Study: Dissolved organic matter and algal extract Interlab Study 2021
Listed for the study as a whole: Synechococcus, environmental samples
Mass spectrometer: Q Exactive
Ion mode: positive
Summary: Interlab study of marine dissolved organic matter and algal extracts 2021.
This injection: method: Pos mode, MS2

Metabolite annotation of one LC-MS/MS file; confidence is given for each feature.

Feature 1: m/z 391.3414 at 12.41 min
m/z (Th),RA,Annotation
89.0602,999,
195.1225,525,C8H19O5+
133.0858,435,
109.1014,304,C8H13+
123.0805,252,
69.0706,240,C5H9+
95.0859,231,C7H11+
123.1169,198,C9H15+
97.0652,190,C6H9O+
83.0861,187,C6H11+
121.1013,168,
107.0859,154,C8H11+
81.0705,149,C6H9+
57.0707,133,C4H9+
149.0231,131,
125.0960,130,C8H13O+
97.1016,119,C7H13+
99.0444,111,C5H7O2+
113.0599,107,C6H9O2+
111.0806,102,C7H11O+
71.0863,101,C5H11+
109.0651,100,C7H9O+
107.0706,100,C4H11O3+
137.0960,98,C9H13O+
135.1167,97,C10H15+
55.0551,91,C4H7+
119.0858,88,C9H11+
93.0704,82,C7H9+
151.0964,76,C6H15O4+
177.1122,76,
137.1321,75,C10H17+
115.0756,75,C6H11O2+
67.0550,72,C5H7+
133.1006,72,
111.1170,70,C8H15+
149.1320,65,C11H17+
ID: Ion C22H47O5+, likely [M+H]+ of C22H46O5; structure open.
Structure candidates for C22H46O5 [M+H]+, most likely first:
- 2-[2-[2-(2-tetradecoxyethoxy)ethoxy]ethoxy]ethanol, CCCCCCCCCCCCCCOCCOCCOCCOCCO, p=27%
- something else, p=73%

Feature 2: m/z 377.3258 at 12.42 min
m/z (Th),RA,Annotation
89.0602,999,
133.0858,396,
195.1224,337,C8H19O5+
71.0863,218,C5H11+
57.0707,216,C4H9+
109.1014,202,C8H13+
123.0805,173,
95.0860,153,C7H11+
85.1017,134,C6H13+
69.0706,131,C5H9+
97.0652,114,C6H9O+
123.1168,113,C9H15+
121.1013,105,
107.0706,101,C4H11O3+
83.0861,89,C6H11+
81.0706,86,C6H9+
151.0966,84,C6H15O4+
107.0858,83,C8H11+
99.0444,80,C5H7O2+
111.0807,79,C7H11O+
109.0649,67,C7H9O+
119.0856,63,C9H11+
113.0599,60,C6H9O2+
137.0960,55,C9H13O+
135.1167,54,C10H15+
177.1121,53,
97.1016,53,C7H13+
67.0550,52,C5H7+
93.0702,47,C7H9+
55.0551,47,C4H7+
111.0444,44,C6H7O2+
125.0959,44,C8H13O+
85.0655,43,C5H9O+
149.1322,43,C11H17+
125.0598,38,
99.0808,36,
ID: Ion C21H45O5+, likely [M+H]+ of C21H44O5; structure open. Class: Organooxygen compounds.
Structure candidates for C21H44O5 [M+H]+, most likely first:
- 2-[2-[2-(2-tridecoxyethoxy)ethoxy]ethoxy]ethanol, CCCCCCCCCCCCCOCCOCCOCCOCCO, p=17%
- something else, p=83%

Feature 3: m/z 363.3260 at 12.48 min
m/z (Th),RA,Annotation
109.1016,999,C8H13+
89.0604,957,
95.0862,640,C7H11+
69.0707,639,C5H9+
137.0962,490,C9H13O+
123.1171,489,C9H15+
121.1015,482,
363.3268,478,precursor
123.0807,473,
83.0863,385,C6H11+
151.0967,329,
107.0859,328,C8H11+
133.0861,324,
81.0706,318,C6H9+
97.0655,292,C6H9O+
57.0709,289,C4H9+
135.1170,270,C10H15+
111.0808,264,C7H11O+
113.0601,246,C6H9O2+
195.1227,235,
109.0652,234,C7H9O+
99.0447,229,C5H7O2+
71.0864,228,C5H11+
149.1326,223,C11H17+
97.1018,213,C7H13+
119.0858,213,C9H11+
93.0704,210,C7H9+
85.0655,189,C5H9O+
55.0552,186,C4H7+
125.0963,182,C8H13O+
139.1119,180,C9H15O+
133.1013,178,
151.1480,163,C11H19+
137.1325,156,C10H17+
101.0603,155,C5H9O2+
67.0552,153,C5H7+
ID: Composition C24H43O2+; not identified further. Another ion of the same compound would help confirm this.

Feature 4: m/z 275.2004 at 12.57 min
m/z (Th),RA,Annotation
275.2003,999,precursor
123.0805,521,
109.1014,398,C8H13+
121.1012,391,
107.0858,373,C8H11+
113.0600,343,C6H9O2+
95.0860,328,C7H11+
119.0855,297,C9H11+
217.1220,279,C14H17O2+ loss of C4H10
133.1010,270,
111.0442,264,C6H7O2+
81.0705,260,C6H9+
109.0650,255,C7H9O+
147.1164,254,C11H15+
93.0703,247,C7H9+
175.1115,238,C12H15O+
239.1266,234,
123.1169,231,C9H15+
159.1165,228,C12H15+
111.0806,225,C7H11O+
69.0706,224,C5H9+
173.1322,221,C13H17+
101.0599,216,C5H9O2+
163.1115,213,C11H15O+
145.1008,207,C11H13+
215.1428,204,C15H19O+ loss of C3H8O
193.1221,203,C12H17O2+ loss of C6H10
257.1898,198,C18H25O+ loss of H2O
57.0707,197,C4H9+
137.0964,196,C9H13O+
135.1164,195,C10H15+
71.0862,176,C5H11+
149.0961,171,C10H13O+
105.0702,166,C8H9+
151.1111,156,
97.0651,155,C6H9O+
ID: Composition C18H27O2+; not identified further.

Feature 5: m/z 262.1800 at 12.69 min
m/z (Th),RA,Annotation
262.1799,999,precursor
58.0660,279,C3H8N+
57.0707,80,C4H9+
123.0805,66,
189.0907,58,C12H13O2+ loss of C4H11N
245.1535,50,C16H21O2+ loss of NH3
109.1016,48,C8H13+
121.1012,40,
95.0860,39,C7H11+
161.0959,35,C11H13O+
107.0857,32,C8H11+
119.0858,31,C9H11+
123.1167,31,C9H15+
81.0705,30,C6H9+
133.1011,30,
205.1222,27,C13H17O2+ loss of C3H7N
137.0957,26,C9H13O+
147.1170,22,C11H15+
109.0651,22,C7H9O+
93.0705,22,C7H9+
135.1167,22,C10H15+
159.1165,21,C12H15+
203.1059,20,
69.0707,19,C5H9+
207.1360,18,
161.1325,17,C12H17+
175.1114,17,C12H15O+ loss of C4H9NO
83.0862,17,C6H11+
163.1108,17,
97.0651,16,C6H9O+
135.0801,16,C9H11O+
147.0799,16,
203.1431,16,C14H19O+ loss of C2H5NO
67.0550,15,C5H7+
111.0806,14,C7H11O+
206.1169,14,
ID: Composition C16H24NO2+; not identified further.

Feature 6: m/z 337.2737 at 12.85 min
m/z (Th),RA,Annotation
83.0863,999,C6H11+
69.0708,961,C5H9+
97.1018,851,C7H13+
95.0861,629,C7H11+
57.0709,617,C4H9+
109.1016,545,C8H13+
81.0706,523,C6H9+
321.3151,488,
71.0864,482,C5H11+
135.1170,400,C10H15+
111.1172,398,C8H15+
121.1015,397,
303.3046,366,
114.0917,325,
149.1326,300,C11H17+
55.0552,298,C4H7+
123.1171,290,C9H15+
100.0763,286,
97.0654,283,C6H9O+
107.0860,280,C8H11+
111.0809,250,C7H11O+
85.1019,249,C6H13+
67.0551,240,C5H7+
93.0705,209,C7H9+
128.1071,207,
125.0963,206,C8H13O+
163.1482,162,C12H19+
123.0807,158,
139.1118,157,C9H15O+
86.0608,152,
142.1227,135,
125.1327,131,C9H17+
137.1325,125,C10H17+
177.1638,121,C13H21+
153.1274,102,C10H17O+
79.0550,94,C6H7+
ID: Composition C21H37O3+; not identified further.

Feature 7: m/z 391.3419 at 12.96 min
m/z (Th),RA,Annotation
89.0604,999,
195.1227,398,C8H19O5+
109.1016,376,C8H13+
133.0860,366,
57.0708,343,C4H9+
71.0864,331,C5H11+
69.0707,302,C5H9+
95.0861,281,C7H11+
123.0807,270,
123.1171,232,C9H15+
83.0863,223,C6H11+
149.0234,212,
97.0654,209,C6H9O+
85.1019,180,C6H13+
81.0706,154,C6H9+
121.1014,152,
107.0860,147,C8H11+
113.0600,128,C6H9O2+
109.0653,124,C7H9O+
97.1016,124,C7H13+
99.0447,118,C5H7O2+
55.0551,114,C4H7+
125.0964,98,C8H13O+
85.0655,96,C5H9O+
111.0808,93,C7H11O+
107.0707,93,C4H11O3+
149.1326,92,C11H17+
137.0962,87,C9H13O+
119.0857,87,C9H11+
111.1173,84,C8H15+
151.1483,83,C11H19+
135.1169,76,C10H15+
137.1326,75,C10H17+
93.0706,72,C7H9+
101.0602,71,C5H9O2+
151.0966,70,C6H15O4+
ID: Ion C22H47O5+, likely [M+H]+ of C22H46O5; structure open.
Structure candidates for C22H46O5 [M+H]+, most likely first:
- 2-[2-[2-(2-tetradecoxyethoxy)ethoxy]ethoxy]ethanol, CCCCCCCCCCCCCCOCCOCCOCCOCCO, p=27%
- something else, p=73%

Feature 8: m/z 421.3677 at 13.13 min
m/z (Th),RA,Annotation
109.1015,999,C8H13+
69.0706,689,C5H9+
89.0603,673,
95.0860,611,C7H11+
123.0806,596,
123.1169,552,C9H15+
83.0862,434,C6H11+
81.0705,403,C6H9+
97.0652,394,C6H9O+
121.1013,394,
133.0859,362,
57.0708,339,C4H9+
107.0859,325,C8H11+
97.1016,321,C7H13+
137.0961,318,C9H13O+
99.0445,297,C5H7O2+
113.0600,282,C6H9O2+
71.0863,264,C5H11+
137.1324,251,C10H17+
111.0807,235,C7H11O+
55.0551,224,C4H7+
125.0962,220,C8H13O+
135.1168,219,C10H15+
151.1480,217,C11H19+
111.1171,203,C8H15+
109.0651,202,C7H9O+
93.0703,192,C7H9+
149.1325,188,C11H17+
421.3695,184,precursor
85.1019,170,C6H13+
85.0654,169,C5H9O+
67.0551,168,C5H7+
101.0601,166,C5H9O2+
239.1487,163,
119.0856,154,C9H11+
99.0809,154,C6H11O+
ID: Ion C27H49O3+, likely [M+H]+ of C27H48O3; structure open.

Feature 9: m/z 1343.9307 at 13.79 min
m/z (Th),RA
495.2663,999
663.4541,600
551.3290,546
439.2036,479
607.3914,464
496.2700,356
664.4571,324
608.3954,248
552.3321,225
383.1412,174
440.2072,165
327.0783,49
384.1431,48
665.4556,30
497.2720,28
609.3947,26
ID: Not annotated.

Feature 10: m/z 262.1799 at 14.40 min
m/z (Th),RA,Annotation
262.1800,999,precursor
58.0660,275,C3H8N+
57.0708,78,C4H9+
189.0909,62,C12H13O2+ loss of C4H11N
123.0806,46,
245.1535,46,C16H21O2+ loss of NH3
109.1015,30,C8H13+
95.0860,29,C7H11+
137.0962,27,C9H13O+
121.1013,25,
205.1228,25,C13H17O2+ loss of C3H7N
161.0961,24,C11H13O+
107.0859,22,C8H11+
119.0855,21,C9H11+
69.0706,17,C5H9+
133.1011,17,
123.1168,16,C9H15+
203.1424,16,
220.1694,15,C14H22NO+ loss of C2H2O
179.1069,15,C11H15O2+ loss of C5H9N
206.1169,15,
165.0909,14,C10H13O2+ loss of C6H11N
81.0707,14,C6H9+
217.1585,14,C15H21O+ loss of CH3NO
175.1115,13,C12H15O+ loss of C4H9NO
203.1067,13,C13H15O2+ loss of C3H9N
135.0803,13,C9H11O+
221.1172,13,
159.1167,13,C12H15+
149.0596,12,C9H9O2+
93.0704,12,C7H9+
207.1355,12,
111.0441,12,C6H7O2+
164.1069,12,C10H14NO+ loss of C6H10O
109.0651,11,C7H9O+
187.1477,11,
ID: Composition C16H24NO2+; not identified further.

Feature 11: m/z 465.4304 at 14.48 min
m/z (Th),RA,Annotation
109.1015,999,C8H13+
69.0707,760,C5H9+
95.0860,720,C7H11+
123.1170,665,C9H15+
83.0862,520,C6H11+
97.1016,430,C7H13+
447.4215,428,C30H55O2+ loss of H2O
123.0805,424,
97.0653,408,C6H9O+
121.1013,370,
81.0705,343,C6H9+
151.1481,322,C11H19+
111.1170,299,C8H15+
111.0808,275,C7H11O+
137.0960,273,C9H13O+
137.1323,270,C10H17+
89.0602,265,
57.0707,244,C4H9+
107.0859,240,C8H11+
71.0862,208,C5H11+
113.0601,207,C6H9O2+
55.0551,203,C4H7+
99.0443,202,C5H7O2+
67.0551,197,C5H7+
149.1322,188,C11H17+
135.1170,183,C10H15+
163.1481,163,C12H19+
109.0651,157,C7H9O+
139.1117,144,C9H15O+
101.0601,129,C5H9O2+
85.0654,129,C5H9O+
123.0419,129,
125.0962,122,C8H13O+
99.0808,120,C6H11O+
133.0861,117,
85.1017,115,C6H13+
ID: Composition C30H57O3+; not identified further. Class: Fatty Acyls.

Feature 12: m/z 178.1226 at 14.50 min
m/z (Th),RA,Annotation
178.1224,999,precursor
137.0960,476,C9H13O+ loss of C2H3N
121.1014,137,
119.0493,116,C8H7O+ loss of C3H9N
161.0961,106,C11H13O+ loss of NH3
119.0858,96,C9H11+ loss of C2H5NO
159.1168,93,
95.0860,86,C7H11+ loss of C4H5NO
133.1012,85,
58.0660,83,C3H8N+
109.1015,56,C8H13+ loss of C3H3NO
91.0547,54,C7H7+ loss of C4H9NO
121.0651,54,C8H9O+ loss of C3H7N
107.0859,51,C8H11+ loss of C3H5NO
135.1167,51,C10H15+ loss of HNCO
93.0704,44,C7H9+ loss of C4H7NO
136.0884,41,
123.0807,37,
135.1042,36,
105.0702,35,C8H9+ loss of C3H7NO
109.0651,33,C7H9O+ loss of C4H7N
135.0805,32,C9H11O+ loss of C2H5N
148.1118,26,C10H14N+ loss of CH2O
81.0705,26,C6H9+ loss of C5H7NO
151.1116,25,C10H15O+ loss of HCN
160.1219,25,
161.1321,24,
69.0343,21,C4H5O+
123.1169,21,C9H15+ loss of C2HNO
121.0887,21,
137.0602,19,
149.0959,18,
137.1319,17,
131.0854,16,
67.0551,16,
95.0496,16,
ID: Composition C11H16NO+; not identified further.

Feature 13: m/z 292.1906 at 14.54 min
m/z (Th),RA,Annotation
219.1378,999,C14H19O2+ loss of C3H7NO
74.0608,561,C3H8NO+
292.1904,396,precursor
123.0806,300,
109.1015,172,C8H13+
220.1417,124,
121.1013,109,
95.0860,105,C7H11+
107.0859,90,C8H11+
109.0651,87,C7H9O+
163.0753,86,C10H11O2+
137.0960,86,C9H13O+
69.0707,75,C5H9+
177.0910,73,C11H13O2+
113.0601,71,C6H9O2+
81.0705,70,C6H9+
123.1169,70,C9H15+
235.0945,69,
111.0809,64,C7H11O+
149.0958,63,C10H13O+
163.1117,62,C11H15O+
274.1799,60,C17H24NO2+ loss of H2O
57.0707,58,C4H9+
119.0856,58,C9H11+
83.0863,58,C6H11+
173.1324,56,C13H17+
235.1310,55,
135.1170,49,C10H15+
175.1117,48,C12H15O+
97.0653,48,C6H9O+
135.0803,47,C9H11O+
275.2009,47,
133.1012,46,
93.0703,44,C7H9+
125.0962,42,C8H13O+
67.0549,42,C5H7+
ID: Composition C17H26NO3+; not identified further.

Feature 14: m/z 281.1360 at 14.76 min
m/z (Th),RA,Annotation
281.1361,999,precursor
223.0939,396,C10H16NaO4+ loss of C3H6O
123.0806,224,
121.1012,104,
123.0422,99,C5H8NaO2+
179.1051,91,C9H16NaO2+
109.1016,83,C8H13+
125.0209,79,C4H6NaO3+
111.0444,76,C6H7O2+
223.1310,75,C11H20NaO3+ loss of C2H2O2
95.0860,74,C7H11+
137.0964,74,C9H13O+
109.0652,65,C7H9O+
81.0707,63,C6H9+
161.0957,63,C11H13O+
113.0600,63,C6H9O2+
258.0630,61,
111.0801,59,C7H11O+
107.0860,56,C8H11+
69.0706,54,C5H9+
263.1646,53,
153.0552,51,C8H9O3+
203.1067,51,C13H15O2+ loss of H7NaO3
175.1120,51,C12H15O+
125.0598,49,C7H9O2+
165.0895,49,C8H14NaO2+
133.1015,48,
97.0653,48,C6H9O+
93.0705,47,C7H9+
193.1221,47,C12H17O2+ loss of CH5NaO3
239.0876,47,
207.1013,46,C12H15O3+ loss of CH7NaO2
147.1167,45,C11H15+
119.0857,45,C9H11+
149.0963,43,C10H13O+
163.1125,43,C11H15O+
ID: Ion C13H22NaO5+, likely [M+Na]+ of C13H22O5; structure open.
